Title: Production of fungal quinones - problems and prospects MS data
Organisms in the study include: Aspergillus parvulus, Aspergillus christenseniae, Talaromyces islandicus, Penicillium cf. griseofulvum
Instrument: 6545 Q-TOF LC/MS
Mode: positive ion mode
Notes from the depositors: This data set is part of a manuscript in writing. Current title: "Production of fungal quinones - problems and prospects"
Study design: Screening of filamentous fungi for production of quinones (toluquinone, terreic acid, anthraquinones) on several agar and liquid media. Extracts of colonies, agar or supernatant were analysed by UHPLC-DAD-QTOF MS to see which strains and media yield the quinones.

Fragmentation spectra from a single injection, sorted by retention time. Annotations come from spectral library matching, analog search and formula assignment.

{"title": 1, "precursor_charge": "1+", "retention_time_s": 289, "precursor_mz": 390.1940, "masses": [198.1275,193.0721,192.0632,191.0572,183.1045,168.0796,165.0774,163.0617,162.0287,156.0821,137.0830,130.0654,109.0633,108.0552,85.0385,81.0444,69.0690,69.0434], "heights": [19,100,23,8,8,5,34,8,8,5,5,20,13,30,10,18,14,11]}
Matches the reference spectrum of Roquefortine C. Formula C22H23N5O2, ion [M+H]+, structure C=CC(C)(C)C12CC3C(=O)NC(=Cc4c[nH]cn4)C(=O)N3C1Nc1ccccc12.
Annotated peaks: 69.0434 C3H5N2+; 69.0690 C5H9+ (piece *C(C)(C)C=C); 81.0444 C4H5N2+; 85.0385 C3H5N2O+; 108.0552 C5H6N3+; 130.0654 C9H8N+; 162.0287 C7H4N3O2+; 163.0617 C7H7N4O+; 165.0774 C7H9N4O+; 192.0632 C8H8N4O2+•; 193.0721 C8H9N4O2+; 198.1275 C14H16N+

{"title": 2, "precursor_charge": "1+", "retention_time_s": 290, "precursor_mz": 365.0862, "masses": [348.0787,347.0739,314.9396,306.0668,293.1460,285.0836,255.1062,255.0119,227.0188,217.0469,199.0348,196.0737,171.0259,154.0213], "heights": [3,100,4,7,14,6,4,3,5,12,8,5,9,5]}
No confident match or formula.

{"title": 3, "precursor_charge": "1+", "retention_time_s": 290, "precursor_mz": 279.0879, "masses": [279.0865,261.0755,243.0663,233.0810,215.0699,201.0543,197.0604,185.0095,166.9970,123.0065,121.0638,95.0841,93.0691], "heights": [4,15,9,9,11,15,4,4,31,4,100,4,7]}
Ion C14H15O6+, likely [M+H]+ of C14H14O6; structure open. Estimated probability 0.90.
Candidates for C14H14O6 [M+H]+, with the chance of each: 12% CC=CC=CC=CC(O)=C1C(=O)OC(CC(=O)O)C1=O (in silico); 88% not listed
Annotated peaks: 93.0691 C7H9+; 95.0841 C7H11+; 121.0638 C8H9O+; 201.0543 C12H9O3+ (C2H6O3 lost); 215.0699 C13H11O3+ (CH2O2 + H2O lost); 233.0810 C13H13O4+ (CH2O2 lost); 261.0755 C14H13O5+ (H2O lost); 279.0865 C14H15O6+ (precursor)

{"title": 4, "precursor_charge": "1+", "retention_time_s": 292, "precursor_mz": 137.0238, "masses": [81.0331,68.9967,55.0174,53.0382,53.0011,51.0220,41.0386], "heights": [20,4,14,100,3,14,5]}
The ion is C7H5O3+. Estimated probability 1.00.
Annotated peaks: 51.0220 C4H3+ (C3H2O3 lost); 53.0382 C4H5+ (C3O3 lost); 55.0174 C3H3O+ (C4H2O2 lost); 68.9967 C3HO2+ (C4H4O lost); 81.0331 C5H5O+ (C2O2 lost)

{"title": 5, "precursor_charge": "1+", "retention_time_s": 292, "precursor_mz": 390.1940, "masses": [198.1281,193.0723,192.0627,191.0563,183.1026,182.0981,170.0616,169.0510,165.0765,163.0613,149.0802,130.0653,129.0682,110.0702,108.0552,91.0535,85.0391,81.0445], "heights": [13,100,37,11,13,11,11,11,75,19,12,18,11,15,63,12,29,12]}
[M+H]+ of C22H23N5O2. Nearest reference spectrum Roquefortine C, C=CC(C)(C)C12CC3C(=O)NC(=Cc4c[nH]cn4)C(=O)N3C1Nc1ccccc12; the fit is partial, so an isomer is as likely. The isomer C=CC(C)(C)C12Cc3c(O)nc(Cc4c[nH]cn4)c(=O)n3C1Nc1ccccc12 fits about as well. Compound class: Organoheterocyclic compounds / Indoles and derivatives.
Annotated peaks: 81.0445 C4H5N2+; 85.0391 C3H5N2O+; 108.0552 C5H6N3+; 110.0702 C5H8N3+; 130.0653 C9H8N+; 163.0613 C7H7N4O+; 165.0765 C7H9N4O+; 183.1026 C13H13N+•; 191.0563 C8H7N4O2+; 192.0627 C8H8N4O2+•; 193.0723 C8H9N4O2+; 198.1281 C14H16N+

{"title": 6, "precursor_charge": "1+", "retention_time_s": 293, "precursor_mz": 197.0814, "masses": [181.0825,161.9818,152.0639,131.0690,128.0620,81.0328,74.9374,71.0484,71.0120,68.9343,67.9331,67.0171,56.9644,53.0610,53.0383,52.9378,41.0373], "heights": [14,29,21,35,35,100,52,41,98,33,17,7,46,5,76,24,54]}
The ion is C10H13O4+. Estimated probability 0.97.
Annotated peaks: 53.0383 C4H5+; 67.0171 C4H3O+; 71.0120 C3H3O2+; 71.0484 C4H7O+; 81.0328 C5H5O+; 131.0690 C6H11O3+ (C4H2O lost)

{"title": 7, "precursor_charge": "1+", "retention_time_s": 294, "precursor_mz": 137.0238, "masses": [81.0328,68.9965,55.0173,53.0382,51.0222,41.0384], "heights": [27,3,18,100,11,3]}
The ion is C7H5O3+. Estimated probability 1.00.
Annotated peaks: 51.0222 C4H3+ (C3H2O3 lost); 53.0382 C4H5+ (C3O3 lost); 55.0173 C3H3O+ (C4H2O2 lost); 81.0328 C5H5O+ (C2O2 lost)

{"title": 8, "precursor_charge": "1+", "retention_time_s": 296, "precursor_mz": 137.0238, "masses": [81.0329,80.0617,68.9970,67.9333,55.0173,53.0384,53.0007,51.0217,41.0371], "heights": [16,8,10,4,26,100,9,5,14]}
The ion is C7H5O3+. Estimated probability 1.00.
Annotated peaks: 51.0217 C4H3+ (C3H2O3 lost); 53.0384 C4H5+ (C3O3 lost); 55.0173 C3H3O+ (C4H2O2 lost); 68.9970 C3HO2+ (C4H4O lost); 81.0329 C5H5O+ (C2O2 lost)

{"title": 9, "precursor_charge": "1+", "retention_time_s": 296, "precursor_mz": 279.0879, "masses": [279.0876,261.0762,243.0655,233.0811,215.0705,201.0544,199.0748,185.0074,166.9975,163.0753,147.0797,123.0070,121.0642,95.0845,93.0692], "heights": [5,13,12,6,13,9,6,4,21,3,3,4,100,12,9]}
Ion C14H15O6+, likely [M+H]+ of C14H14O6; structure open. Estimated probability 0.90.
Candidates for C14H14O6 [M+H]+, with the chance of each: 12% CC=CC=CC=CC(O)=C1C(=O)OC(CC(=O)O)C1=O (in silico); 88% not listed
Annotated peaks: 93.0692 C7H9+; 95.0845 C7H11+; 121.0642 C8H9O+; 199.0748 C13H11O2+ (CH4O4 lost); 201.0544 C12H9O3+ (C2H6O3 lost); 215.0705 C13H11O3+ (CH2O2 + H2O lost); 233.0811 C13H13O4+ (CH2O2 lost); 243.0655 C14H11O4+ (2 H2O lost); 261.0762 C14H13O5+ (H2O lost); 279.0876 C14H15O6+ (precursor)

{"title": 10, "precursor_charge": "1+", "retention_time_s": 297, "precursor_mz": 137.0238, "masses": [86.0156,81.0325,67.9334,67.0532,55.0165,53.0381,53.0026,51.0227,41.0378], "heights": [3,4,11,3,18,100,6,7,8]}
The ion is C7H5O3+. Estimated probability 1.00.
Annotated peaks: 51.0227 C4H3+ (C3H2O3 lost); 53.0026 C3HO+ (C4H4O2 lost); 53.0381 C4H5+ (C3O3 lost); 81.0325 C5H5O+ (C2O2 lost)

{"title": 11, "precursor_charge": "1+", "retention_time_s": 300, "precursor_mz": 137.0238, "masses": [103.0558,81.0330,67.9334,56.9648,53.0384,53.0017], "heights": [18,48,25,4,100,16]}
The ion is C7H5O3+. Estimated probability 1.00.
Candidates for C7H4O3 [M+H]+, with the chance of each: 7% 2,5-dihydroxybicyclo[4.1.0]hepta-1,3,5-trien-7-one, O=c1c2c(O)ccc(O)c12; 5% furo[2,3-b]pyran-6-one, O=c1ccc2ccoc2o1; 4% O=c1ccoc2ccoc12 (in silico); 3% furo[3,4-b]pyran-4-one, O=c1ccoc2cocc12; 81% not listed
Annotated peaks: 53.0017 C3HO+ (C4H4O2 lost); 53.0384 C4H5+ (C3O3 lost); 81.0330 C5H5O+ (C2O2 lost)

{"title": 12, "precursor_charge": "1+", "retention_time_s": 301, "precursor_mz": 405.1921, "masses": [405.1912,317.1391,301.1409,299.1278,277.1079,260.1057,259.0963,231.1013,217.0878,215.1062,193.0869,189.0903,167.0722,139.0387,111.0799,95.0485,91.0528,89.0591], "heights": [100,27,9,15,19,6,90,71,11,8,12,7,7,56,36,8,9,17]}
Ion C22H29O7+, likely [M+H]+ of C22H28O7; structure open. Class: Furofurans. Estimated probability 0.96.
Candidates for C22H28O7 [M+H]+, with the chance of each: 12% Asteltoxin C, COc1cc(=O)oc(C=CC=CC=CC2OC3OC(C)C(C)(O)C3(C)C2O)c1C; 88% not listed
Annotated peaks: 89.0591 C4H9O2+; 91.0528 C7H7+; 95.0485 C6H7O+; 111.0799 C7H11O+; 139.0387 C7H7O3+; 189.0903 C12H13O2+; 215.1062 C14H15O2+; 231.1013 C14H15O3+; 259.0963 C15H15O4+; 299.1278 C18H19O4+; 301.1409 C18H21O4+; 317.1391 C18H21O5+ (C4H8O2 lost); 405.1912 C22H29O7+ (precursor)

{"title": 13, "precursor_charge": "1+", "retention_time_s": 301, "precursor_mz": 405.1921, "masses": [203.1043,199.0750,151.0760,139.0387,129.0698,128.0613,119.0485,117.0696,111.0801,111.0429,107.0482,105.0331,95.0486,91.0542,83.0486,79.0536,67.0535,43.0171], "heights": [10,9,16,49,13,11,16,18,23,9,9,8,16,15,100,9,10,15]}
Tentative: Asteltoxin C (C22H28O7, [M+H]+), COc1cc(=O)oc(C=CC=CC=CC2OC3OC(C)C(C)(O)C3(C)C2O)c1C, or a close isomer. (Furofurans).
Annotated peaks: 43.0171 C2H3O+; 67.0535 C5H7+; 79.0536 C6H7+; 83.0486 C5H7O+; 91.0542 C7H7+; 95.0486 C6H7O+; 105.0331 C7H5O+; 107.0482 C7H7O+; 111.0801 C7H11O+; 117.0696 C9H9+; 119.0485 C8H7O+; 128.0613 C10H8+•; 129.0698 C10H9+; 139.0387 C7H7O3+

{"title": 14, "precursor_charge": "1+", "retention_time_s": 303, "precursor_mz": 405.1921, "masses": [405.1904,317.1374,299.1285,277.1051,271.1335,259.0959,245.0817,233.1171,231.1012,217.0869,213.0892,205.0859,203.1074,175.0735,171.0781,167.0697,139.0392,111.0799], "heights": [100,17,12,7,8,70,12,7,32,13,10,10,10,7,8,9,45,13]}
Ion C22H29O7+, likely [M+H]+ of C22H28O7; structure open. Class: Furofurans. Estimated probability 0.92.
Candidates for C22H28O7 [M+H]+, with the chance of each: 12% Asteltoxin C, COc1cc(=O)oc(C=CC=CC=CC2OC3OC(C)C(C)(O)C3(C)C2O)c1C; 88% not listed
Annotated peaks: 111.0799 C7H11O+; 139.0392 C7H7O3+; 167.0697 C9H11O3+; 205.0859 C12H13O3+; 213.0892 C14H13O2+; 231.1012 C14H15O3+; 233.1171 C14H17O3+; 259.0959 C15H15O4+; 271.1335 C17H19O3+; 277.1051 C15H17O5+; 299.1285 C18H19O4+; 317.1374 C18H21O5+ (C4H8O2 lost); 405.1904 C22H29O7+ (precursor)

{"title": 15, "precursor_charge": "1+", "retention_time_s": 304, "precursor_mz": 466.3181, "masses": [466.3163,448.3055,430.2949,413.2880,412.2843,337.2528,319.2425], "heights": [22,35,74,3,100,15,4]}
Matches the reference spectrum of glycocholic acid. Formula C26H43NO6, ion [M+H]+, structure CC(CCC(=O)NCC(=O)O)C1CCC2C3C(O)CC4CC(O)CCC4(C)C3CC(O)C12C.
Annotated peaks: 319.2425 C24H31+; 337.2528 C24H33O+; 412.2843 C26H38NO3+ (3 H2O lost); 430.2949 C26H40NO4+ (2 H2O lost); 448.3055 C26H42NO5+ (H2O lost); 466.3163 C26H44NO6+ (precursor)

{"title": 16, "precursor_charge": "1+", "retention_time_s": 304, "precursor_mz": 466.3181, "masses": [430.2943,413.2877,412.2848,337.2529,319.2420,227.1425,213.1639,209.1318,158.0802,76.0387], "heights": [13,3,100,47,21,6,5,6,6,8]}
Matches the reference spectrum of glycocholic acid. Formula C26H43NO6, ion [M+H]+, structure OC1CCC2(C)C(C1)CC(O)C1C2CC(O)C2(C)C(C(C)CCC(=O)NCC(=O)O)CCC12.
Annotated peaks: 76.0387 C2H6NO2+; 158.0802 C7H12NO3+ (piece *C(C)CCC(=O)NCC(=O)O); 209.1318 C16H17+; 213.1639 C16H21+; 227.1425 C16H19O+; 319.2420 C24H31+; 337.2529 C24H33O+; 412.2848 C26H38NO3+ (3 H2O lost); 430.2943 C26H40NO4+ (2 H2O lost)

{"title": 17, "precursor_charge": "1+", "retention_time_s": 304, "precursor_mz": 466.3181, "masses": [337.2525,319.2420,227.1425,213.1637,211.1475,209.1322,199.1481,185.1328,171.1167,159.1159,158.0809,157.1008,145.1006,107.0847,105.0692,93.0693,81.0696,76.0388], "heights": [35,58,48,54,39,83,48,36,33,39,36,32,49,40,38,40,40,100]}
[M+H]+, C26H43NO6, CC(CCC(=O)NCC(=O)O)C1CCC2C3C(O)CC4CC(O)CCC4(C)C3CC(O)C12C, glycocholic acid [level 2]. Class: Lipids and lipid-like molecules > Steroids and steroid derivatives.
Annotated peaks: 76.0388 C2H6NO2+; 81.0696 C6H9+; 93.0693 C7H9+; 105.0692 C8H9+; 107.0847 C8H11+; 145.1006 C11H13+; 157.1008 C12H13+; 158.0809 C7H12NO3+ (piece *C(C)CCC(=O)NCC(=O)O); 159.1159 C12H15+; 171.1167 C13H15+; 185.1328 C14H17+; 199.1481 C15H19+; 209.1322 C16H17+; 211.1475 C16H19+; 213.1637 C16H21+; 227.1425 C16H19O+; 319.2420 C24H31+

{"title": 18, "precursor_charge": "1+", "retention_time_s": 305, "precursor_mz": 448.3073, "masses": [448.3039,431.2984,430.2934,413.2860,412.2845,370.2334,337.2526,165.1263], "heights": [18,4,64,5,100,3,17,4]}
The ion is C26H42NO5+. Estimated probability 0.98.
Annotated peaks: 337.2526 C24H33O+; 412.2845 C26H38NO3+ (2 H2O lost); 430.2934 C26H40NO4+ (H2O lost); 448.3039 C26H42NO5+ (precursor)

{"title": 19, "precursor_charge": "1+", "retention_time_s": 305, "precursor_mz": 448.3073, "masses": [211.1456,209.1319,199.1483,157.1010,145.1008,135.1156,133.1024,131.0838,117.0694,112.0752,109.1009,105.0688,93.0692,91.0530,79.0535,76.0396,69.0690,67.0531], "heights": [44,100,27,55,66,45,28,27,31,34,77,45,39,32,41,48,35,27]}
The ion is C26H42NO5+. Class: Steroids and steroid derivatives. Estimated probability 0.99.
Annotated peaks: 67.0531 C5H7+; 69.0690 C5H9+; 76.0396 C2H6NO2+; 79.0535 C6H7+; 91.0530 C7H7+; 93.0692 C7H9+; 105.0688 C8H9+; 109.1009 C8H13+; 112.0752 C6H10NO+; 117.0694 C9H9+; 135.1156 C10H15+; 145.1008 C11H13+; 157.1010 C12H13+; 199.1483 C15H19+; 209.1319 C16H17+

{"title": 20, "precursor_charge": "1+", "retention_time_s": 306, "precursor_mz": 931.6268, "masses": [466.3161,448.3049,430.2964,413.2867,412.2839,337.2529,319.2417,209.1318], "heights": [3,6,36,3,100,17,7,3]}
The ion is C52H87N2O12+. Class: Steroids and steroid derivatives. Estimated probability 1.00.
Annotated peaks: 319.2417 C24H31+; 337.2529 C24H33O+; 412.2839 C26H38NO3+; 448.3049 C26H42NO5+

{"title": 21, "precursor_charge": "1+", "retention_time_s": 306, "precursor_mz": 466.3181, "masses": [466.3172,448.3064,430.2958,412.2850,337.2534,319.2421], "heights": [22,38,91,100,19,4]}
Level 2: glycocholic acid | C26H43NO6 | [M+H]+ | CC(CCC(=O)NCC(=O)O)C1CCC2C3C(O)CC4CC(O)CCC4(C)C3CC(O)C12C. Class: Lipids and lipid-like molecules / Steroids and steroid derivatives.
Annotated peaks: 319.2421 C24H31+; 337.2534 C24H33O+; 412.2850 C26H38NO3+ (3 H2O lost); 430.2958 C26H40NO4+ (2 H2O lost); 448.3064 C26H42NO5+ (H2O lost); 466.3172 C26H44NO6+ (precursor)

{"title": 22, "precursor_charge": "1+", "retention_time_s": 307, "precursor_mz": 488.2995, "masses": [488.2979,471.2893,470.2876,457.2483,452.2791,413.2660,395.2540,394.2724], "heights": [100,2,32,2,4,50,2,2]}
C26H43NO6, seen as [M+Na]+. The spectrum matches glycocholic acid, CC(CCC(=O)NCC(=O)O)C1CCC2C3C(O)CC4CC(O)CCC4(C)C3CC(O)C12C (MSI level 2). Compound class: Lipids and lipid-like molecules / Steroids and steroid derivatives.
Annotated peaks: 470.2876 C26H41NNaO5+ (H2O lost); 488.2979 C26H43NNaO6+ (precursor)

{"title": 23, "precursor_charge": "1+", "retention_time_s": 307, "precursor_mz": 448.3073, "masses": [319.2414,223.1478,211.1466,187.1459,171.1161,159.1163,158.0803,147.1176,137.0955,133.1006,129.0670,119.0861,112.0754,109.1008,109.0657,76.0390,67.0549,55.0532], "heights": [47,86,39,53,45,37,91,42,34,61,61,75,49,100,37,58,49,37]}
The ion is C26H42NO5+. Class: Steroids and steroid derivatives. Estimated probability 0.99.
Annotated peaks: 55.0532 C4H7+; 67.0549 C5H7+; 76.0390 C2H6NO2+; 109.1008 C8H13+; 112.0754 C6H10NO+; 119.0861 C9H11+; 133.1006 C10H13+; 137.0955 C9H13O+; 158.0803 C7H12NO3+; 159.1163 C12H15+; 171.1161 C13H15+; 211.1466 C16H19+; 223.1478 C17H19+; 319.2414 C24H31+

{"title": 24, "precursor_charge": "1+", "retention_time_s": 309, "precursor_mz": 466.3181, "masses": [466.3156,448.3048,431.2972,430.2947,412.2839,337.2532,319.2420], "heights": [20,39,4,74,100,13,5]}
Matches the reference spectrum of glycocholic acid. Formula C26H43NO6, ion [M+H]+, structure CC(CCC(=O)NCC(=O)O)C1CCC2C3C(O)CC4CC(O)CCC4(C)C3CC(O)C12C. Compound class: Lipids and lipid-like molecules > Steroids and steroid derivatives.
Annotated peaks: 319.2420 C24H31+; 337.2532 C24H33O+; 412.2839 C26H38NO3+ (3 H2O lost); 430.2947 C26H40NO4+ (2 H2O lost); 448.3048 C26H42NO5+ (H2O lost); 466.3156 C26H44NO6+ (precursor)

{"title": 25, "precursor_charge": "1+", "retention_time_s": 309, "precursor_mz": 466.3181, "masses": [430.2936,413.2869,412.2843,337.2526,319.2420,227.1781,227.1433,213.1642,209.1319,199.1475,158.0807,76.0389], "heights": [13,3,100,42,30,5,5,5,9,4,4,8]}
Level 2: glycocholic acid | C26H43NO6 | [M+H]+ | CC(CCC(=O)NCC(=O)O)C1CCC2C3C(O)CC4CC(O)CCC4(C)C3CC(O)C12C. Compound class: Steroids and steroid derivatives.
Annotated peaks: 76.0389 C2H6NO2+; 158.0807 C7H12NO3+ (piece *C(C)CCC(=O)NCC(=O)O); 199.1475 C15H19+; 209.1319 C16H17+; 213.1642 C16H21+; 227.1433 C16H19O+; 227.1781 C17H23+; 319.2420 C24H31+; 337.2526 C24H33O+; 412.2843 C26H38NO3+ (3 H2O lost); 430.2936 C26H40NO4+ (2 H2O lost)

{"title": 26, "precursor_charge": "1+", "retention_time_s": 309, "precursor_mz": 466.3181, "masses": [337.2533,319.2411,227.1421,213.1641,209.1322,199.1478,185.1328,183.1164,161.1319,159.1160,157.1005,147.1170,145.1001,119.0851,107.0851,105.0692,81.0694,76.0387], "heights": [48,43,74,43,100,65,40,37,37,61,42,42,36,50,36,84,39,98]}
Formula C26H43NO6, ion [M+H]+. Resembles glycocholic acid (CC(CCC(=O)NCC(=O)O)C1CCC2C3C(O)CC4CC(O)CCC4(C)C3CC(O)C12C) but not peak for peak; possibly an isomer.
Annotated peaks: 76.0387 C2H6NO2+; 81.0694 C6H9+; 105.0692 C8H9+; 107.0851 C8H11+; 119.0851 C9H11+; 145.1001 C11H13+; 147.1170 C11H15+; 157.1005 C12H13+; 159.1160 C12H15+; 161.1319 C12H17+; 183.1164 C14H15+; 185.1328 C14H17+; 199.1478 C15H19+; 209.1322 C16H17+; 213.1641 C16H21+; 227.1421 C16H19O+; 319.2411 C24H31+

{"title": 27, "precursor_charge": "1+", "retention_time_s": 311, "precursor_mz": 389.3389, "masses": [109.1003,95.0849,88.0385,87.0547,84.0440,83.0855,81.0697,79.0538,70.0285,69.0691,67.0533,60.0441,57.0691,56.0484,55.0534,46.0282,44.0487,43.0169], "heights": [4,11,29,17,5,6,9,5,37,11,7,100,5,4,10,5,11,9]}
Ion C21H45N2O4+, likely [M+H]+ of C21H44N2O4; structure open. Estimated probability 0.94.
Annotated peaks: 43.0169 C2H3O+; 44.0487 C2H6N+; 46.0282 CH4NO+; 55.0534 C4H7+; 56.0484 C3H6N+; 57.0691 C4H9+; 60.0441 C2H6NO+; 67.0533 C5H7+; 69.0691 C5H9+; 70.0285 C3H4NO+; 79.0538 C6H7+; 81.0697 C6H9+; 83.0855 C6H11+; 84.0440 C4H6NO+; 87.0547 C3H7N2O+; 88.0385 C3H6NO2+; 95.0849 C7H11+; 109.1003 C8H13+

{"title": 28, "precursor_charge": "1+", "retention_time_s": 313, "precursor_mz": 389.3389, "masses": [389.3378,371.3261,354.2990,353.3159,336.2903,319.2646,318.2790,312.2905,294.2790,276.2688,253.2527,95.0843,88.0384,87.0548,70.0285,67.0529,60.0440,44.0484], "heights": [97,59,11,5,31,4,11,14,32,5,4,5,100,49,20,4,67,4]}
The ion is C21H45N2O4+. Estimated probability 0.92.
Annotated peaks: 44.0484 C2H6N+; 60.0440 C2H6NO+; 70.0285 C3H4NO+; 87.0548 C3H7N2O+; 88.0384 C3H6NO2+; 95.0843 C7H11+; 276.2688 C19H34N+; 294.2790 C19H36NO+ (C2H9NO3 lost); 312.2905 C19H38NO2+ (C2H7NO2 lost); 318.2790 C21H36NO+ (H9NO3 lost); 336.2903 C21H38NO2+ (2 H2O + NH3 lost); 353.3159 C21H41N2O2+ (2 H2O lost); 354.2990 C21H40NO3+ (H2O + NH3 lost); 371.3261 C21H43N2O3+ (H2O lost); 389.3378 C21H45N2O4+ (precursor)

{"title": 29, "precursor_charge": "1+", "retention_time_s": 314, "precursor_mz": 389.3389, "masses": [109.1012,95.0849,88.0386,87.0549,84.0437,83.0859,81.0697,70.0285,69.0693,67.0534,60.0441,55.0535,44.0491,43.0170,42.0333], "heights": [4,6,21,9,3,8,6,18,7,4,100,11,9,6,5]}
Ion C21H45N2O4+, likely [M+H]+ of C21H44N2O4; structure open. Estimated probability 0.94.
Annotated peaks: 42.0333 C2H4N+; 43.0170 C2H3O+; 44.0491 C2H6N+; 55.0535 C4H7+; 60.0441 C2H6NO+; 67.0534 C5H7+; 69.0693 C5H9+; 70.0285 C3H4NO+; 81.0697 C6H9+; 83.0859 C6H11+; 87.0549 C3H7N2O+; 88.0386 C3H6NO2+; 95.0849 C7H11+; 109.1012 C8H13+
